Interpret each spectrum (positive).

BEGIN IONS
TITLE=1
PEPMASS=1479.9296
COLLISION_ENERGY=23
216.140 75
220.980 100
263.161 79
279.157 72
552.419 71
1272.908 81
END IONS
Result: No confident match or formula. Observed at 25.3 min.

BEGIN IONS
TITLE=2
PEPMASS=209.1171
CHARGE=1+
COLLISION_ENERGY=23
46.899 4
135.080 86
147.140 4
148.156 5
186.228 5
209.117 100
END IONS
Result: Composition C12H17O3+; not identified further. Estimated probability 0.98. Observed at 25.3 min.
Peaks: 135.080 C9H11O+ loss of C3H6O2; 209.117 C12H17O3+ (precursor)

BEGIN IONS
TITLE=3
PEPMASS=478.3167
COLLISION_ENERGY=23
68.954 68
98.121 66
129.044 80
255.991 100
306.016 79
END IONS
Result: Unknown. Observed at 25.6 min.

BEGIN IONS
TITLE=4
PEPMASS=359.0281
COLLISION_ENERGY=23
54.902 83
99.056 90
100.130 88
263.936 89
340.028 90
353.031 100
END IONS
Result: Unknown. Observed at 25.7 min.

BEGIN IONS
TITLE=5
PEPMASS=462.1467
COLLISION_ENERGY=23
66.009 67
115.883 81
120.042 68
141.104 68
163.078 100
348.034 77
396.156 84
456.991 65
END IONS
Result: No confident match or formula. Observed at 25.8 min.

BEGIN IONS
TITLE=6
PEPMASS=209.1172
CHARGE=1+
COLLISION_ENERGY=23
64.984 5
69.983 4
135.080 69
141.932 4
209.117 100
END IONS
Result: Composition C12H17O3+; not identified further. Estimated probability 0.98. Observed at 25.9 min.
Peaks: 135.080 C9H11O+ loss of C3H6O2; 209.117 C12H17O3+ (precursor)

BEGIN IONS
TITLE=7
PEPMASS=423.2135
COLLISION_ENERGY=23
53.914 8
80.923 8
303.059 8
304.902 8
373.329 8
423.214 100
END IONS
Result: Unknown. Observed at 25.9 min.

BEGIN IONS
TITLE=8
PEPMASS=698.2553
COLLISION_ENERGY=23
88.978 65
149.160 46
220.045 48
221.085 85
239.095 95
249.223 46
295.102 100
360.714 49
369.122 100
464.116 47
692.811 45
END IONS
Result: No confident match or formula. Observed at 26.0 min.

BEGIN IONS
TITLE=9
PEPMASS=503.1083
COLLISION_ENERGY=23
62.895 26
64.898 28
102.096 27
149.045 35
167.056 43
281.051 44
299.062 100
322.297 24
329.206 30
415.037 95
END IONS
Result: Not annotated. Observed at 26.1 min.

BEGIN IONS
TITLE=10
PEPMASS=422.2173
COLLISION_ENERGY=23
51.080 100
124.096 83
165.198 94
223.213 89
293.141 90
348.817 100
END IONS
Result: Not annotated. Observed at 26.1 min.

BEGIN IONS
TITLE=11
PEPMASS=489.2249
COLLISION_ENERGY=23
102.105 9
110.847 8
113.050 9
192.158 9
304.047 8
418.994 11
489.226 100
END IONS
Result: No annotation. Observed at 26.2 min.

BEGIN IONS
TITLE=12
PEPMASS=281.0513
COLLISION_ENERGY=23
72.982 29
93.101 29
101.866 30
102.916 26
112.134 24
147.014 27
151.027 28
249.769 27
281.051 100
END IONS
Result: Not annotated. Observed at 26.2 min.

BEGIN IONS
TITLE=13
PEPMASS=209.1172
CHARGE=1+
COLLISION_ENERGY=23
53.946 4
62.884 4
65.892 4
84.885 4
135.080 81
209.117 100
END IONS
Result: Composition C12H17O3+; not identified further. Estimated probability 0.98. Observed at 26.2 min.
Peaks: 135.080 C9H11O+ loss of C3H6O2; 209.117 C12H17O3+ (precursor)

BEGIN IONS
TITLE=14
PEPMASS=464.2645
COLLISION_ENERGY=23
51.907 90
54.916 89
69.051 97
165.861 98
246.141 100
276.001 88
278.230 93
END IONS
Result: No confident match or formula. Observed at 26.3 min.

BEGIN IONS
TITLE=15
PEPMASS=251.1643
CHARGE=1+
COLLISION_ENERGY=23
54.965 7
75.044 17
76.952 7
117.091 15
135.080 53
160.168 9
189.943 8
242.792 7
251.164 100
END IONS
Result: Composition C15H23O3+; not identified further. Estimated probability 1.00. Observed at 26.5 min.
Peaks: 75.044 C3H7O2+; 117.091 C6H13O2+; 135.080 C9H11O+; 251.164 C15H23O3+ (precursor)

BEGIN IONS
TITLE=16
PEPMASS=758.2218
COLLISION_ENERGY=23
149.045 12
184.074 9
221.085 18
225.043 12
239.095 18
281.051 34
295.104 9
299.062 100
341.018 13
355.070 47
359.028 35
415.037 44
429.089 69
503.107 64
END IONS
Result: Unknown. Observed at 26.6 min.

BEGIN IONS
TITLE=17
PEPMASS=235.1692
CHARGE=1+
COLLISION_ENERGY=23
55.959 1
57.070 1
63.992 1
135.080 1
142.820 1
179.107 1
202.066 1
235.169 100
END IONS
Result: Composition C15H23O2+; not identified further. Estimated probability 0.96. Observed at 26.6 min.
Possible structures for C15H22O2 [M+H]+ (probability): 3,5-Di-tert-butylsalicylaldehyde, CC(C)(C)c1cc(C=O)c(O)c(C(C)(C)C)c1 (0.20); 3,5-Ditert-butyl-4-hydroxybenzaldehyde, CC(C)(C)c1cc(C=O)cc(C(C)(C)C)c1O (0.07); other (0.73)
Peaks: 57.070 C4H9+; 135.080 C9H11O+; 179.107 C11H15O2+ loss of C4H8; 235.169 C15H23O2+ (precursor)

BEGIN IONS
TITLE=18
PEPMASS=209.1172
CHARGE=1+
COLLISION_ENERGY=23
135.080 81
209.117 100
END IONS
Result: Composition C12H17O3+; not identified further. Estimated probability 0.98. Observed at 26.6 min.
Peaks: 135.080 C9H11O+ loss of C3H6O2; 209.117 C12H17O3+ (precursor)

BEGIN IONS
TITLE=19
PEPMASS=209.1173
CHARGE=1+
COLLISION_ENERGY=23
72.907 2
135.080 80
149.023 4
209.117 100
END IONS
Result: Composition C12H17O3+; not identified further. Estimated probability 0.98. Observed at 26.8 min.
Peaks: 135.080 C9H11O+ loss of C3H6O2; 209.117 C12H17O3+ (precursor)

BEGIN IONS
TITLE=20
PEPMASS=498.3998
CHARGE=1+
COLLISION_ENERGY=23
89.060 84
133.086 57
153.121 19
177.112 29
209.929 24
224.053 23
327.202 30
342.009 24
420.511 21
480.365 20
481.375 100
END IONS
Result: Likely formula C25H52O8 ([M+NH4]+, ion C25H56NO8+). Likely class: Organooxygen compounds. Estimated probability 0.93. Observed at 26.8 min.
Possible structures for C25H52O8 [M+NH4]+ (probability): CCCCCCCCCCCOCCOCCOCCOCCOCCOCCOCCO (0.51); other (0.49)
Peaks: 89.060 C4H9O2+; 133.086 C6H13O3+; 177.112 C8H17O4+; 327.202 C14H31O8+; 481.375 C25H53O8+ loss of NH3

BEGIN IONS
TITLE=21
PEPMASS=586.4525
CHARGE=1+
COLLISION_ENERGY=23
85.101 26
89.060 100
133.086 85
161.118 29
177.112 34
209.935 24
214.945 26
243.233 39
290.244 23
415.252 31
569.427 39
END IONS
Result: Likely formula C29H60O10 ([M+NH4]+, ion C29H64NO10+). Likely class: Organooxygen compounds. Estimated probability 0.96. Observed at 26.8 min.
Possible structures for C29H60O10 [M+NH4]+ (probability): CCCCCCCCCCCOCCOCCOCCOCCOCCOCCOCCOCCOCCO (0.52); other (0.48)
Peaks: 85.101 C6H13+; 89.060 C4H9O2+; 133.086 C6H13O3+; 161.118 C8H17O3+; 177.112 C8H17O4+; 243.233 C15H31O2+; 569.427 C29H61O10+ loss of NH3

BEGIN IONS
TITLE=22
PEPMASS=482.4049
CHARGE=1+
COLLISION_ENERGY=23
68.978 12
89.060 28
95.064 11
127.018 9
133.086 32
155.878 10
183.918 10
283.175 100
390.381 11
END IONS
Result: Likely formula C25H52O7 ([M+NH4]+, ion C25H56NO7+). Likely class: Organooxygen compounds. Estimated probability 0.94. Observed at 26.8 min.
Possible structures for C25H52O7 [M+NH4]+ (probability): CCCCCCCCCCCCCOCCOCCOCCOCCOCCOCCO (0.25); CCCCCCCCCCCC(C)OCCOCCOCCOCCOCCOCCO (in silico) (0.05); other (0.70)
Peaks: 283.175 C12H27O7+

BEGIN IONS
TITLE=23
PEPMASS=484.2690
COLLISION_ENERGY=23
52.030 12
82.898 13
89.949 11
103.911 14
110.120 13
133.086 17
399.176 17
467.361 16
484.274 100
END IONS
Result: Unknown. Observed at 26.9 min.

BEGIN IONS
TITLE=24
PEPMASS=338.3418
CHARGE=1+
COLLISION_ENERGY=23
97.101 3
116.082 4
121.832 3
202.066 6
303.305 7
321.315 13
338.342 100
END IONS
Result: Composition C22H44NO+; not identified further. Estimated probability 0.98. Observed at 26.9 min.
Peaks: 97.101 C7H13+; 303.305 C22H39+ loss of H2O + NH3; 321.315 C22H41O+ loss of NH3; 338.342 C22H44NO+ (precursor)

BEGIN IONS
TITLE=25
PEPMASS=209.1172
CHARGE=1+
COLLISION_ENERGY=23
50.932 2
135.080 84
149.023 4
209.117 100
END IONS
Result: Composition C12H17O3+; not identified further. Estimated probability 0.97. Observed at 26.9 min.
Peaks: 135.080 C9H11O+ loss of C3H6O2; 209.117 C12H17O3+ (precursor)

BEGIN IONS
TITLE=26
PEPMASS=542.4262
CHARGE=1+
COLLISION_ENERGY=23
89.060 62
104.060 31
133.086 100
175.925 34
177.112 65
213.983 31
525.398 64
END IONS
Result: Likely formula C27H56O9 ([M+NH4]+, ion C27H60NO9+). Likely class: Organooxygen compounds. Estimated probability 0.96. Observed at 27.0 min.
Possible structures for C27H56O9 [M+NH4]+ (probability): CCCCCCCCCCCOCCOCCOCCOCCOCCOCCOCCOCCO (0.27); other (0.73)
Peaks: 89.060 C4H9O2+; 133.086 C6H13O3+; 177.112 C8H17O4+; 525.398 C27H57O9+ loss of NH3

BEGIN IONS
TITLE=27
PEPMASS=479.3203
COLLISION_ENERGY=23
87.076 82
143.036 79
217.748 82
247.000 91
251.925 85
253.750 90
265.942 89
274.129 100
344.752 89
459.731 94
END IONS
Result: Unassigned. Observed at 27.0 min.

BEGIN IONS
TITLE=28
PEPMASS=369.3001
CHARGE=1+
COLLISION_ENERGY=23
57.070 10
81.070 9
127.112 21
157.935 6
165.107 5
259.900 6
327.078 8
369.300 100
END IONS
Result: Composition C22H41O4+; not identified further. Estimated probability 0.98. Observed at 27.0 min.
Peaks: 57.070 C4H9+; 81.070 C6H9+; 127.112 C8H15O+; 369.300 C22H41O4+ (precursor)

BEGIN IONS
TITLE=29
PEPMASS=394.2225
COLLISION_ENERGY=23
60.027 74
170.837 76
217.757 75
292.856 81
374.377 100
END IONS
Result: No confident match or formula. Observed at 27.1 min.

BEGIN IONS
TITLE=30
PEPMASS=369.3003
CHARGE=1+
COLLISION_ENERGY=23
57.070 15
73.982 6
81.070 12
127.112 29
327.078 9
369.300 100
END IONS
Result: Composition C22H41O4+; not identified further. Estimated probability 0.98. Observed at 27.2 min.
Peaks: 57.070 C4H9+; 81.070 C6H9+; 127.112 C8H15O+; 369.300 C22H41O4+ (precursor)

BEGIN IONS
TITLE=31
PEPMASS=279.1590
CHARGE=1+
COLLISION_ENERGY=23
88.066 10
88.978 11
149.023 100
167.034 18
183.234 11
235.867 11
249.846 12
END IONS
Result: Likely formula C16H22O4 ([M+H]+, ion C16H23O4+). Likely class: Benzene and substituted derivatives. Estimated probability 0.96. Observed at 27.3 min.
Possible structures for C16H22O4 [M+H]+ (probability): Diisobutyl phthalate, CC(C)COC(=O)c1ccccc1C(=O)OCC(C)C (0.30); Octyl hydrogen phthalate, CCCCCCCCOC(=O)c1ccccc1C(=O)O (0.05); Dibutyl phthalate, CCCCOC(=O)c1ccccc1C(=O)OCCCC (0.04); other (0.61)
Peaks: 149.023 C8H5O3+; 167.034 C8H7O4+

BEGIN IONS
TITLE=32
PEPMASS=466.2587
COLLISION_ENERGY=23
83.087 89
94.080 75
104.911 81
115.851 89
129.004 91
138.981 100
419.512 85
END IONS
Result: No confident match or formula. Observed at 27.3 min.

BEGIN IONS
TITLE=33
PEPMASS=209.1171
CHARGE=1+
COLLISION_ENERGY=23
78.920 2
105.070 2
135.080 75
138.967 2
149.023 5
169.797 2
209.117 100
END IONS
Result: Composition C12H17O3+; not identified further. Estimated probability 0.97. Observed at 27.3 min.
Peaks: 135.080 C9H11O+ loss of C3H6O2; 209.117 C12H17O3+ (precursor)

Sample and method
Organism: Homo sapiens
Mass spectrometer: Thermo Orbitrap Exploris 240
Treatment: HCMV infection (TB40/E-GFP)
Time: 48 hours post infection
Material: cultured fibroblast cells
Strain: HFF-hTERT fibroblasts
Sample: sample source: Primary human fibroblast cells (HFF); chromatography: Reversed phase; Phenomenex Kinetex C18 (100 x 2.1mm,2.6um)
Project: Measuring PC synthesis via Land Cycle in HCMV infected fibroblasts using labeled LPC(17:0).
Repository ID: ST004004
